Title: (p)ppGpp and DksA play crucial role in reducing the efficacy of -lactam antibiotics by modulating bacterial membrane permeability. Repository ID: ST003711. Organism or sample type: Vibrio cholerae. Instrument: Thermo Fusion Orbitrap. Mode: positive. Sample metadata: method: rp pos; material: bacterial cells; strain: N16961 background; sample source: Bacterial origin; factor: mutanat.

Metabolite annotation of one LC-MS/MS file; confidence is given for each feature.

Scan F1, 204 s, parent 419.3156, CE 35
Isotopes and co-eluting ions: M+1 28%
50.977 0.04
57.070 0.28 C4H9+
71.086 0.57 C5H11+
83.096 0.04
85.102 0.30 C6H13+
117.900 0.05
149.024 1.00 C8H5O3+
287.119 0.05
389.345 0.05
Interpretation: Formula only (level 4): C26H42O4, [M+H]+.

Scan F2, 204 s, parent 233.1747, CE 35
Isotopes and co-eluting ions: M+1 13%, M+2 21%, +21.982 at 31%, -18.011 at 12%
57.034 1.00 C3H5O+
59.050 0.42 C3H7O+
81.070 0.10 C6H9+
83.116 0.05
141.850 0.05
183.974 0.07
Interpretation: The ion is C12H25O4+. Estimated probability 0.98.
Structure candidates, most likely first: C=CCOCC(C)OCC(C)OCC(C)O as [M+H]+ (5%); Tetrapropylene glycol, CC(O)COC(C)COC(C)COC(C)CO as [M+H-H2O]+ (5%); none of these (90%)

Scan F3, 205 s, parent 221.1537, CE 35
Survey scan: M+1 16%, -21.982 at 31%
55.055 0.30 C4H7+
57.070 1.00 C4H9+
67.055 0.36 C5H7+
69.070 0.31 C5H9+
79.055 0.22 C6H7+
81.070 0.44 C6H9+
83.050 0.15 C5H7O+
83.086 0.40 C6H11+
91.055 0.30 C7H7+
93.070 0.20 C7H9+
95.086 0.19 C7H11+
105.070 0.25 C8H9+
107.086 0.42 C8H11+
109.065 0.18 C7H9O+
109.102 0.88 C8H13+
111.081 0.83 C7H11O+
119.086 0.31 C9H11+
121.065 0.42 C8H9O+
123.081 0.17 C8H11O+ loss of C6H10O
123.117 0.14 C9H15+ loss of C5H6O2
133.102 0.30 C10H13+ loss of C4H8O2
135.081 0.22 C9H11O+ loss of C5H10O
137.097 0.68 C9H13O+ loss of C5H8O
153.092 0.30 C9H13O2+ loss of C5H8
165.092 0.40 C10H13O2+ loss of C4H8
175.149 0.43 C13H19+ loss of CH2O2
193.159 0.74 C13H21O+ loss of CO
221.155 0.29 C14H21O2+ (precursor)
Interpretation: The ion is C14H21O2+. Estimated probability 1.00.

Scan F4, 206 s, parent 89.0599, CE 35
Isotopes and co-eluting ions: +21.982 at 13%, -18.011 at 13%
61.029 1.00 C2H5O2+ loss of C2H4
63.073 0.05
80.990 0.04
84.071 0.05
Interpretation: The ion is C4H9O2+. Estimated probability 1.00.
Structure candidates for C4H8O2 [M+H]+, most likely first: Ethyl acetate, CCOC(C)=O (8%); Isopropyl formate, CC(C)OC=O (3%); none of these (89%)

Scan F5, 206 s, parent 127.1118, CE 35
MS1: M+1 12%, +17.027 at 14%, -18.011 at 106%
55.054 0.17 C4H7+ loss of C4H8O
57.034 0.23 C3H5O+ loss of C5H10
67.055 0.84 C5H7+ loss of C3H8O
69.070 0.78 C5H9+ loss of C3H6O
71.049 0.38 C4H7O+ loss of C4H8
79.055 0.27 C6H7+ loss of C2H8O
81.070 0.48 C6H9+ loss of C2H6O
94.104 0.11
109.102 1.00 C8H13+ loss of H2O
120.104 0.13
Interpretation: C8H15O+; most likely C8H14O as [M+H]+. No structure assigned. Estimated probability 0.92.

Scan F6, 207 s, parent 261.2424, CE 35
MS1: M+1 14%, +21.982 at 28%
57.070 0.36 C4H9+
59.050 1.00 C3H7O+
71.086 0.29 C5H11+
85.102 0.16 C6H13+
103.076 0.33 C5H11O2+
Interpretation: C15H33O3+; most likely C15H32O3 as [M+H]+. No structure assigned. Class: Organooxygen compounds. Estimated probability 0.97.
Structure candidates for C15H32O3 [M+H]+, most likely first: 1-[2-(2-methoxyethoxy)ethoxy]decane, CCCCCCCCCCOCCOCCOC (45%); none of these (55%)

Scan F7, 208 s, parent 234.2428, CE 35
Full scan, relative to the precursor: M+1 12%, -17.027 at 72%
57.070 0.37 C4H9+
59.050 1.00 C3H7O+
71.086 0.30 C5H11+
73.029 0.32
85.101 0.20 C6H13+
123.057 0.05
172.204 0.05
188.092 0.06
Interpretation: C13H32NO2+; most likely C13H28O2 as [M+NH4]+. No structure assigned. Class: Organooxygen compounds. Estimated probability 0.92.

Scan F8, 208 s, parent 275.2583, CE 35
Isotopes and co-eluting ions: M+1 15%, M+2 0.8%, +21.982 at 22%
57.070 0.30 C4H9+
59.050 1.00 C3H7O+
69.070 0.05 C5H9+
71.086 0.66 C5H11+
85.102 0.48 C6H13+
117.091 0.06 C6H13O2+
Interpretation: C16H35O3+; most likely C16H34O3 as [M+H]+. No structure assigned. Estimated probability 0.99.
Structure candidates for C16H34O3 [M+H]+, most likely first: 1-(1-decoxypropan-2-yloxy)propan-2-ol, CCCCCCCCCCOCC(C)OCC(C)O (11%); CC(C)CCCC(C)CCOCC(C)OCC(C)O (in silico) (8%); none of these (81%)
